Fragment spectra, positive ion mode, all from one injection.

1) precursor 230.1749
++++, over 50%: 212.1641 [C12H22NO2+]
+++, 15 to 50%: 166.1587 [C11H20N+]
++, 4 to 15%: 69.0699 [C5H9+]; 83.0857 [C6H11+]; 149.1323 [C11H17+]; 167.1421 [C11H19O+]; 184.1693 [C11H22NO+]; 194.1534 [C12H20NO+]; 213.1648; 217.0319
+, up to 4%: 81.0698; 93.0698; 198.9835; 199.0222; 203.0165
Call: Likely formula C12H23NO3 ([M+H]+, ion C12H24NO3+). Likely class: Fatty Acyls. (p = 0.97). RT 10.8 min.
Possible structures for C12H23NO3 [M+H]+ (probability): 12-amino-12-oxododecanoic acid, NC(=O)CCCCCCCCCCC(=O)O (in silico) (0.21) | none of these (0.79)

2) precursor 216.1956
++++, over 50%: 163.1479 [C12H19+]; 181.1581 [C12H21O+]; 203.0169
+++, 15 to 50%: 55.0544 [C4H7+]; 69.0698 [C5H9+]; 81.0699 [C6H9+]; 83.0853 [C6H11+]; 95.0849 [C7H11+]; 97.0646 [C6H9O+]; 97.1008 [C7H13+]; 107.0858 [C8H11+]; 121.1000; 125.0953; 185.0066; 198.1845 [C12H24NO+]; 202.9642; 216.1947 [C12H26NO2+ (precursor)]
++, 4 to 15%: 80.9478; 93.0694 [C7H9+]; 109.1011 [C8H13+]; 111.0803 [C7H11O+]; 123.1165 [C9H15+]; 139.1124 [C9H15O+]; 157.0256; 173.0067; 184.0593; 189.0010; 203.1275
Call: Composition C12H26NO2+; not identified further. (p = 1.00). RT 11.0 min.

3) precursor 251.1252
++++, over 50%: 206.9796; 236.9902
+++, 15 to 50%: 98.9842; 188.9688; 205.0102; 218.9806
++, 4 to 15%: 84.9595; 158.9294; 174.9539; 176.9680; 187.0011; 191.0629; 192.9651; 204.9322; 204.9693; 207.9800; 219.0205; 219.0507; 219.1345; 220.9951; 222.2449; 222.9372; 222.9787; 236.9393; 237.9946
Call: Unknown. RT 11.6 min.

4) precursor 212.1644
++++, over 50%: 166.1589 [C11H20N+]; 212.1644 [C12H22NO2+ (precursor)]
+++, 15 to 50%: 83.0855 [C6H11+]; 84.9595; 149.1322 [C11H17+]; 167.1417; 198.9865
++, 4 to 15%: 67.0543 [C5H7+]; 69.0699 [C5H9+]; 81.0698 [C6H9+]; 88.9525; 93.0701 [C7H9+]; 95.0854 [C7H11+]; 97.0647 [C6H9O+]; 100.0756 [C5H10NO+]; 102.9697; 107.0855 [C8H11+]; 109.1012 [C8H13+]; 111.0805 [C7H11O+]; 114.0910 [C6H12NO+]; 121.1011 [C9H13+]; 134.9959; 153.0552; 159.1172 [C12H15+]; 168.9736; 181.0491; 184.1691 [C11H22NO+]; 194.1532 [C12H20NO+]
Call: Composition C12H22NO2+; not identified further. (p = 1.00). RT 10.8 min.

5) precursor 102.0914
++++, over 50%: 102.0915 [C5H12NO+ (precursor)]
+++, 15 to 50%: 58.0653 [C3H8N+]; 60.0808 [C3H10N+]; 71.0493 [C4H7O+]; 84.9597
++, 4 to 15%: 56.0498 [C3H6N+]; 57.0699 [C4H9+]; 60.0447 [C2H6NO+]; 60.0559; 74.0600 [C3H8NO+]; 84.0444; 85.0286
+, up to 4%: 56.9647; 83.1161; 86.0344
Call: Composition C5H12NO+; not identified further. (p = 1.00). RT 11.4 min.

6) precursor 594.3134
++++, over 50%: 120.0807 [C8H10N+]; 173.1282 [C8H17N2O2+]; 316.1500 [C13H22N3O6+]
+++, 15 to 50%: 86.0962 [C5H12N+]; 201.1232 [C9H17N2O3+]; 235.1074 [C12H15N2O3+]; 263.1019 [C13H15N2O4+]; 279.1696 [C15H23N2O3+]
++, 4 to 15%: 60.0447 [C2H6NO+]; 87.0549 [C3H7N2O+]; 174.1324; 175.0868 [C10H11N2O+]; 229.1187 [C10H17N2O4+]; 317.1563; 394.1999; 435.2227 [C21H31N4O6+]; 463.2183 [C22H31N4O7+]
+, up to 4%: 128.1073; 132.1016; 217.0963; 236.1107; 376.1837
Call: Likely formula C28H43N5O9 ([M+H]+, ion C28H44N5O9+). (p = 1.00). RT 9.8 min.

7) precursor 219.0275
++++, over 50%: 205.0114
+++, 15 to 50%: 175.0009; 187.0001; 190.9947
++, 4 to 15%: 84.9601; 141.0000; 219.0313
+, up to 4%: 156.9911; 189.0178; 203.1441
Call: Unknown. RT 10.5 min.

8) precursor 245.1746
++++, over 50%: 135.1166 [C10H15+]; 153.1271 [C10H17O+]; 231.1587 [C12H23O4+]
+++, 15 to 50%: 69.0699 [C5H9+]; 163.1115 [C11H15O+]; 183.9120; 217.9534
++, 4 to 15%: 67.0542 [C5H7+]; 81.0696 [C6H9+]; 93.0699 [C7H9+]; 95.0854 [C7H11+]; 97.0646 [C6H9O+]; 107.0855 [C8H11+]; 111.1169 [C8H15+]; 121.1009 [C9H13+]; 145.1013 [C11H13+]; 157.0964; 181.1221 [C11H17O2+]; 185.1535 [C11H21O2+]; 198.9885; 199.0632; 199.9433; 201.9223; 203.9384; 213.9587; 217.0741; 231.9691
+, up to 4%: 232.1616
Call: Likely formula C13H24O4 ([M+H]+, ion C13H25O4+). Likely class: Fatty Acyls. (p = 0.96). RT 11.2 min.
Possible structures for C13H24O4 [M+H]+ (probability): Dimethyl undecanedioate, COC(=O)CCCCCCCCCC(=O)OC (0.14) | 12-methoxy-12-oxododecanoic acid, COC(=O)CCCCCCCCCCC(=O)O (0.04) | none of these (0.82)

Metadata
Sample origin: Mus musculus
Mass spectrometer: Q Exactive HF
Material: pancreatic islets
Study: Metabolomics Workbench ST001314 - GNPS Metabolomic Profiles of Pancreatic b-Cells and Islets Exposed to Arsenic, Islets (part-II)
